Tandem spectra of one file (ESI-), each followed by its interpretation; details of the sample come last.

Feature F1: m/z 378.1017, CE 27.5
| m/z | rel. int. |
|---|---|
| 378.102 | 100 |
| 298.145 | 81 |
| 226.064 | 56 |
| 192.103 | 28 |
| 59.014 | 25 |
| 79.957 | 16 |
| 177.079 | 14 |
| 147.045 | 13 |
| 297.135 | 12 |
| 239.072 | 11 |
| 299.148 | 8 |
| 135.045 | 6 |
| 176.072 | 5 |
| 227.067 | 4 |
C18H20NO6S-; most likely C18H21NO6S as [M-H]-. No structure assigned. Estimated probability 0.77.
Annotated peaks: 378.102 C18H20NO6S- precursor; 298.145 C18H20NO3- (SO3 lost); 239.072 C15H11O3-; 226.064 C14H10O3-•; 192.103 C11H14NO2-; 177.079 C10H11NO2-•; 176.072 C10H10NO2-; 147.045 C9H7O2-; 135.045 C8H7O2-; 59.014 C2H3O2-

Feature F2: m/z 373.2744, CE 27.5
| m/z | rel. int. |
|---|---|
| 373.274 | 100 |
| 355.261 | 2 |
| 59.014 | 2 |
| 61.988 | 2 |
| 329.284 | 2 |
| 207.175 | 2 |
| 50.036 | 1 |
Unknown.

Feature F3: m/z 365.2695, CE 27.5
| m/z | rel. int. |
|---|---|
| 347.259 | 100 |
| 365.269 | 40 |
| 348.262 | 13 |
The ion is C22H37O4-. Class: Fatty Acyls. Estimated probability 1.00.
Annotated peaks: 365.269 C22H37O4- precursor; 347.259 C22H35O3- (H2O lost)

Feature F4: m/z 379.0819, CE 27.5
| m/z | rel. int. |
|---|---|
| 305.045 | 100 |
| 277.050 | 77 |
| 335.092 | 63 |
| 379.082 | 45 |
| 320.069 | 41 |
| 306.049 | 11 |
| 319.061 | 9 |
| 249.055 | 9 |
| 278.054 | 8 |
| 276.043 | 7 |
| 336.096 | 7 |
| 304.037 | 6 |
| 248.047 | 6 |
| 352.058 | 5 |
The ion is C21H15O7-. Estimated probability 1.00.
Annotated peaks: 379.082 C21H15O7- precursor; 335.092 C20H15O5- (CO2 lost); 320.069 C19H12O5-•; 319.061 C19H11O5- (C2H4O2 lost); 277.050 C17H9O4-; 249.055 C16H9O3-

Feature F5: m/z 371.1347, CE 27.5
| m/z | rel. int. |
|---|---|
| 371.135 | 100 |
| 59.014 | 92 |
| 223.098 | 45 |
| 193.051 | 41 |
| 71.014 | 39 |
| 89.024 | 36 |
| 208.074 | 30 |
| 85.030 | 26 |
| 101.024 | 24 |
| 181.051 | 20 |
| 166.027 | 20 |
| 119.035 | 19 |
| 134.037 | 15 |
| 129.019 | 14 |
C17H23O9-; most likely C17H24O9 as [M-H]-. No structure assigned. Estimated probability 0.92.
Annotated peaks: 371.135 C17H23O9- precursor; 223.098 C12H15O4-; 208.074 C11H12O4-•; 193.051 C10H9O4-; 181.051 C9H9O4-; 166.027 C8H6O4-•; 134.037 C8H6O2-•; 129.019 C5H5O4-; 119.035 C4H7O4-; 101.024 C4H5O3-; 89.024 C3H5O3-; 85.030 C4H5O2-; 71.014 C3H3O2-; 59.014 C2H3O2-

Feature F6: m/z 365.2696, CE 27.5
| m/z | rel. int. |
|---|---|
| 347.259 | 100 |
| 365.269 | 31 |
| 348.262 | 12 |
The ion is C22H37O4-. Class: Fatty Acyls. Estimated probability 1.00.
Annotated peaks: 365.269 C22H37O4- precursor; 347.259 C22H35O3- (H2O lost)

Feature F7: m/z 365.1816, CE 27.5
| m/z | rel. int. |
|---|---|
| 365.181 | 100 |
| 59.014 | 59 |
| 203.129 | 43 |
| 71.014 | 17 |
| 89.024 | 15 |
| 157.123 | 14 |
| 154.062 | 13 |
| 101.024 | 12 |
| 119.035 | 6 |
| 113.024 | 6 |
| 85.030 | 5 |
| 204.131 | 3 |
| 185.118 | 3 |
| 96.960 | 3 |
C16H29O9-; most likely C16H30O9 as [M-H]-. No structure assigned. Estimated probability 0.98.
Annotated peaks: 365.181 C16H29O9- precursor; 203.129 C10H19O4-; 185.118 C10H17O3-; 157.123 C9H17O2-; 119.035 C4H7O4-; 113.024 C5H5O3-; 101.024 C4H5O3-; 89.024 C3H5O3-; 85.030 C4H5O2-; 71.014 C3H3O2-; 59.014 C2H3O2-

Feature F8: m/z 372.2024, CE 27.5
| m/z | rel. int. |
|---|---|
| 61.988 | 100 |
The ion is C18H30NO7-. Estimated probability 0.97.

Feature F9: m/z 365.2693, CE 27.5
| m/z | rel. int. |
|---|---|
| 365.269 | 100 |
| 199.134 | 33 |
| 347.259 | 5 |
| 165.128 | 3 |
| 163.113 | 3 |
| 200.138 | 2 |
The ion is C22H37O4-. Estimated probability 1.00.
Annotated peaks: 365.269 C22H37O4- precursor; 347.259 C22H35O3- (H2O lost); 199.134 C11H19O3-; 165.128 C11H17O-; 163.113 C11H15O-

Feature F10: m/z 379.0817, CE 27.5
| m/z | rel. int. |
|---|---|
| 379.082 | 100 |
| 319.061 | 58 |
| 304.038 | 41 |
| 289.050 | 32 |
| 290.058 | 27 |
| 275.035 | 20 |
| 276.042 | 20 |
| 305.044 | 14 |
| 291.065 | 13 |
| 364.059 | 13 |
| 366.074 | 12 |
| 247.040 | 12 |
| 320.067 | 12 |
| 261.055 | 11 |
Level 2: Diphyllin | C21H16O7 | [M-H]- | c1(OC)cc2c(O)c3c(c(-c4ccc5c(c4)OCO5)c2cc1OC)C(=O)OC3 No standard was run, so an isomer is possible. (Lignans, neolignans and related compounds > Arylnaphthalene lignans).
Annotated peaks: 379.082 C21H15O7- precursor; 366.074 C20H14O7-•; 364.059 C20H12O7-•; 319.061 C19H11O5- (C2H4O2 lost); 290.058 C18H10O4-•; 261.055 C17H9O3-

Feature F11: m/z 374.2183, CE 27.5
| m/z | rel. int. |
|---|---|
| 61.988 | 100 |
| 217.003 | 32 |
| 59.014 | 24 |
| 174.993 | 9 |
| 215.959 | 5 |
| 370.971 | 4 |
No annotation.

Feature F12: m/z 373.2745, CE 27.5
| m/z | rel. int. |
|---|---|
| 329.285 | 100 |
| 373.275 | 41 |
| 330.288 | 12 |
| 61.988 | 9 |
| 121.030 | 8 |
The ion is C24H37O3-. Estimated probability 1.00.
Annotated peaks: 373.275 C24H37O3- precursor; 329.285 C23H37O- (CO2 lost); 121.030 C7H5O2-

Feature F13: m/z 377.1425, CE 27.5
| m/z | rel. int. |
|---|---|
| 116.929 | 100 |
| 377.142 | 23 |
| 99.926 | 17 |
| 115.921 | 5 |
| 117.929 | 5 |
No annotation.

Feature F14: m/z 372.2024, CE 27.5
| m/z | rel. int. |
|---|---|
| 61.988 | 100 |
The ion is C18H30NO7-. Estimated probability 0.99.

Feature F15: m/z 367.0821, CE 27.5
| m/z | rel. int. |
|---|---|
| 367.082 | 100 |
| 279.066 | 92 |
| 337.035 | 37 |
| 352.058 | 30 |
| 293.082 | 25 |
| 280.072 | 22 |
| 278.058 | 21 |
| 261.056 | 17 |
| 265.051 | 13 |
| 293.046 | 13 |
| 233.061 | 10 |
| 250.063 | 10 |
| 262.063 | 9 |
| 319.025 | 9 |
The ion is C20H15O7-. Estimated probability 1.00.
Annotated peaks: 367.082 C20H15O7- precursor; 352.058 C19H12O7-•; 293.082 C18H13O4- (C2H2O3 lost); 293.046 C17H9O5- (C3H6O2 lost); 279.066 C17H11O4- (C3H4O3 lost); 278.058 C17H10O4-•; 265.051 C16H9O4-; 262.063 C17H10O3-•; 261.056 C17H9O3-; 250.063 C16H10O3-•; 233.061 C16H9O2-

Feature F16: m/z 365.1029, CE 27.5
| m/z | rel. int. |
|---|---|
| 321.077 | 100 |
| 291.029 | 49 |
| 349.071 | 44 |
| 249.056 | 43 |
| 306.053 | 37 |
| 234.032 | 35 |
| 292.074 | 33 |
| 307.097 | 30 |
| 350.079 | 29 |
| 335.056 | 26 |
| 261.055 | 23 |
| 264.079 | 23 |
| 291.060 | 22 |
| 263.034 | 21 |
The ion is C21H17O6-. Estimated probability 1.00.
Annotated peaks: 350.079 C20H14O6-•; 349.071 C20H13O6- (CH4 lost); 335.056 C19H11O6- (C2H6 lost); 321.077 C19H13O5- (C2H4O lost); 307.097 C19H15O4- (C2H2O2 lost); 306.053 C18H10O5-•; 292.074 C18H12O4-•; 264.079 C17H12O3-•; 261.055 C17H9O3-; 249.056 C16H9O3-

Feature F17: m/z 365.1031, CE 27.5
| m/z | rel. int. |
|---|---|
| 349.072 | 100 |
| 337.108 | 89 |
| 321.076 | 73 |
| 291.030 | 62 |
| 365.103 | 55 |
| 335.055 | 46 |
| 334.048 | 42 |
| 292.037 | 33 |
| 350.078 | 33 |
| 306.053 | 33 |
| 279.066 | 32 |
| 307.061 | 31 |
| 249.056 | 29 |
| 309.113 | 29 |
The ion is C21H17O6-. Estimated probability 1.00.
Annotated peaks: 365.103 C21H17O6- precursor; 349.072 C20H13O6- (CH4 lost); 337.108 C20H17O5- (CO lost); 335.055 C19H11O6- (C2H6 lost); 321.076 C19H13O5- (C2H4O lost); 309.113 C19H17O4- (C2O2 lost); 307.061 C18H11O5- (C3H6O lost); 306.053 C18H10O5-•; 279.066 C17H11O4- (C4H6O2 lost); 249.056 C16H9O3-

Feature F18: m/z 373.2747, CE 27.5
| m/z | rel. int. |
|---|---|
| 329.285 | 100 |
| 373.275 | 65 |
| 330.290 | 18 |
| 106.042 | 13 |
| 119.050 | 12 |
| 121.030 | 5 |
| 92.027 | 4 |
The ion is C24H37O3-. Class: Benzene and substituted derivatives. Estimated probability 1.00.
Annotated peaks: 373.275 C24H37O3- precursor; 329.285 C23H37O- (CO2 lost); 121.030 C7H5O2-; 119.050 C8H7O-; 106.042 C7H6O-•

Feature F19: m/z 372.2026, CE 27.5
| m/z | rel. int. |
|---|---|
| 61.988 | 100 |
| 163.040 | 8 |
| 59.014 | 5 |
The ion is C18H30NO7-. Estimated probability 1.00.
Annotated peaks: 163.040 C9H7O3-; 59.014 C2H3O2-

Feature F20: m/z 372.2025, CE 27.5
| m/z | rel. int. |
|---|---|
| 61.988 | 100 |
The ion is C18H30NO7-. Estimated probability 0.92.

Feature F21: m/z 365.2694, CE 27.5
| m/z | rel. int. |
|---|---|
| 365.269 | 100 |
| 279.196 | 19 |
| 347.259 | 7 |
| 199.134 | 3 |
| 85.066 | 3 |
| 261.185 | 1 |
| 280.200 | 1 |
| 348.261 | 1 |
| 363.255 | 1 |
The ion is C22H37O4-. Estimated probability 1.00.
Annotated peaks: 365.269 C22H37O4- precursor; 347.259 C22H35O3- (H2O lost); 279.196 C17H27O3- (C5H10O lost); 199.134 C11H19O3-; 85.066 C5H9O-

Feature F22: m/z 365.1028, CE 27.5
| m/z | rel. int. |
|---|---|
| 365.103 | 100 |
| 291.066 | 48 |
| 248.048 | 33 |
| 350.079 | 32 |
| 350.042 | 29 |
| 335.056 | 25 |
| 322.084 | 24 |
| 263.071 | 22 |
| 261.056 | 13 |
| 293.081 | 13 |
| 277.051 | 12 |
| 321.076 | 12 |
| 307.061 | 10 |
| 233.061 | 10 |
The ion is C21H17O6-. Estimated probability 1.00.
Annotated peaks: 365.103 C21H17O6- precursor; 350.079 C20H14O6-•; 335.056 C19H11O6- (C2H6 lost); 322.084 C19H14O5-•; 321.076 C19H13O5- (C2H4O lost); 307.061 C18H11O5- (C3H6O lost); 291.066 C18H11O4- (C3H6O2 lost); 277.051 C17H9O4- (C4H8O2 lost); 263.071 C17H11O3-; 261.056 C17H9O3-; 233.061 C16H9O2-

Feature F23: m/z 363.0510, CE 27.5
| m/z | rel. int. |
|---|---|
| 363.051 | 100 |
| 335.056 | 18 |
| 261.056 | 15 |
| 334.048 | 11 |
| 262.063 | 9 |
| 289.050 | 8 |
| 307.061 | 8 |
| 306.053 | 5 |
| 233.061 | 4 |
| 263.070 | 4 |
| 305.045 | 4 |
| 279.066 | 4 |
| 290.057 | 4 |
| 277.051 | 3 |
The ion is C20H11O7-. Estimated probability 1.00.
Annotated peaks: 363.051 C20H11O7- precursor; 335.056 C19H11O6- (CO lost); 334.048 C19H10O6-•; 307.061 C18H11O5- (C2O2 lost); 306.053 C18H10O5-•; 279.066 C17H11O4- (C3O3 lost); 277.051 C17H9O4- (C3H2O3 lost); 262.063 C17H10O3-•; 261.056 C17H9O3-; 233.061 C16H9O2-

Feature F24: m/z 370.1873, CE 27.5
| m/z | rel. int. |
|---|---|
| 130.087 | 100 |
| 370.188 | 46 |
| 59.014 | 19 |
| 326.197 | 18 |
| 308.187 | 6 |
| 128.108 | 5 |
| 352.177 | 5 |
The ion is C18H28NO7-. Class: Carboxylic acids and derivatives. Estimated probability 0.98.
Annotated peaks: 370.188 C18H28NO7- precursor; 352.177 C18H26NO6- (H2O lost); 326.197 C17H28NO5- (CO2 lost); 308.187 C17H26NO4- (CH2O3 lost); 130.087 C6H12NO2-; 128.108 C7H14NO-; 59.014 C2H3O2-

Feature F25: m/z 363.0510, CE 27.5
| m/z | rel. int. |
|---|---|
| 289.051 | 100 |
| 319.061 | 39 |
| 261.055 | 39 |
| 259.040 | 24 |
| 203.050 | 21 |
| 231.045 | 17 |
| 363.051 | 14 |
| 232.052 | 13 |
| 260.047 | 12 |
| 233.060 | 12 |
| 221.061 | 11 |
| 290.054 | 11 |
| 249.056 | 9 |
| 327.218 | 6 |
The ion is C20H11O7-. Class: Arylnaphthalene lignans. Estimated probability 1.00.
Annotated peaks: 363.051 C20H11O7- precursor; 319.061 C19H11O5- (CO2 lost); 261.055 C17H9O3-; 249.056 C16H9O3-; 233.060 C16H9O2-

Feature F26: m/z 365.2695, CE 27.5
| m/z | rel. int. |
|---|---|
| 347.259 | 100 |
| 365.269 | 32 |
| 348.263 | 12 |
The ion is C22H37O4-. Class: Fatty Acyls. Estimated probability 1.00.
Annotated peaks: 365.269 C22H37O4- precursor; 347.259 C22H35O3- (H2O lost)

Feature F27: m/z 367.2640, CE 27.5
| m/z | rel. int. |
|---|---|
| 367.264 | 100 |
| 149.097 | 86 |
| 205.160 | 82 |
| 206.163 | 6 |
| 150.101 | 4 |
C25H35O2-; most likely C25H36O2 as [M-H]-. No structure assigned. Class: Benzene and substituted derivatives. Estimated probability 1.00.
Annotated peaks: 367.264 C25H35O2- precursor; 205.160 C14H21O-; 149.097 C10H13O-
Possible structures for C25H36O2 [M-H]- (probability): CC(C)(C)CC(C)(C)c1ccc(O)c(Cc2cc(C(C)(C)C)ccc2O)c1 (in silico), p=18%; CC(C)(C)c1cc(Cc2cccc(C(C)(C)C)c2O)c(O)c(C(C)(C)C)c1, p=4%; CC(C)(C)c1ccc(O)c(Cc2cc(C(C)(C)C)cc(C(C)(C)C)c2O)c1 (in silico), p=3%; other, p=75%

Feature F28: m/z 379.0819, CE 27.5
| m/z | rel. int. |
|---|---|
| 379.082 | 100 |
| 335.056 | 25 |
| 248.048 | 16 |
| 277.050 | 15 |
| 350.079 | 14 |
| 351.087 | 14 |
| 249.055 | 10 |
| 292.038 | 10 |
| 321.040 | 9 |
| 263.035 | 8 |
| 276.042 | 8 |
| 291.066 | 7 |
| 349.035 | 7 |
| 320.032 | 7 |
The ion is C21H15O7-. Estimated probability 1.00.
Annotated peaks: 379.082 C21H15O7- precursor; 335.056 C19H11O6- (C2H4O lost); 291.066 C18H11O4- (C3H4O3 lost); 277.050 C17H9O4-; 249.055 C16H9O3-

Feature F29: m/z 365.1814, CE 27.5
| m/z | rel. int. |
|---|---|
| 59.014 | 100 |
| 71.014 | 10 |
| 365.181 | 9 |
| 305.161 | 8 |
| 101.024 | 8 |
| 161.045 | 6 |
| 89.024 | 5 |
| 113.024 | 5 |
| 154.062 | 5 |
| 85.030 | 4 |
The ion is C16H29O9-. Class: Fatty Acyls. Estimated probability 1.00.
Annotated peaks: 365.181 C16H29O9- precursor; 305.161 C14H25O7- (C2H4O2 lost); 161.045 C6H9O5-; 113.024 C5H5O3-; 101.024 C4H5O3-; 89.024 C3H5O3-; 85.030 C4H5O2-; 71.014 C3H3O2-; 59.014 C2H3O2-

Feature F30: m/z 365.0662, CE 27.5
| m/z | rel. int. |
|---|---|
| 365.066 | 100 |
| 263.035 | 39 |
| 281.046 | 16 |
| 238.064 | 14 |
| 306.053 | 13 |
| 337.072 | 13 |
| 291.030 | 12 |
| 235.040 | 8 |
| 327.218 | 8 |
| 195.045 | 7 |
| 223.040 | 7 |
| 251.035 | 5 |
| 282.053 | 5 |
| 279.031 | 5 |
The ion is C20H13O7-. Estimated probability 0.98.
Annotated peaks: 365.066 C20H13O7- precursor; 337.072 C19H13O6- (CO lost); 306.053 C18H10O5-•; 282.053 C16H10O5-•; 281.046 C16H9O5- (C4H4O2 lost); 238.064 C15H10O3-•; 195.045 C13H7O2-

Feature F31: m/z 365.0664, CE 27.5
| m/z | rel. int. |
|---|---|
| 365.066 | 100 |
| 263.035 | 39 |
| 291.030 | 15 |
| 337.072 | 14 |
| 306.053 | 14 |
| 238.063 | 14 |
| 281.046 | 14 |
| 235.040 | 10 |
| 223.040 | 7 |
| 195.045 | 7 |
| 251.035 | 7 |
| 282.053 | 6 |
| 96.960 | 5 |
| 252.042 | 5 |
The ion is C20H13O7-. Estimated probability 0.98.
Annotated peaks: 365.066 C20H13O7- precursor; 337.072 C19H13O6- (CO lost); 306.053 C18H10O5-•; 282.053 C16H10O5-•; 281.046 C16H9O5- (C4H4O2 lost); 252.042 C15H8O4-•; 238.063 C15H10O3-•; 195.045 C13H7O2-

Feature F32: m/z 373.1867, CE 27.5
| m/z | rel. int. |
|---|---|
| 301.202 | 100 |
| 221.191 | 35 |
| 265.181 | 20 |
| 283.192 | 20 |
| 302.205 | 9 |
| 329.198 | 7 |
The ion is C18H29O8-. Estimated probability 0.99.
Annotated peaks: 329.198 C17H29O6- (CO2 lost); 301.202 C16H29O5- (C2O3 lost); 283.192 C16H27O4- (C2H2O4 lost); 265.181 C16H25O3-; 221.191 C15H25O-

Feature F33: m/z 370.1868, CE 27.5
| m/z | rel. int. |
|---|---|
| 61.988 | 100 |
The ion is C18H28NO7-. Estimated probability 0.93.

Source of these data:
Source given for the study: Rostellularia procumbens
MS platform: Q Exactive
Title: Reference metabolome of Rostellularia procumbens, several tissues, redundant spectra removed
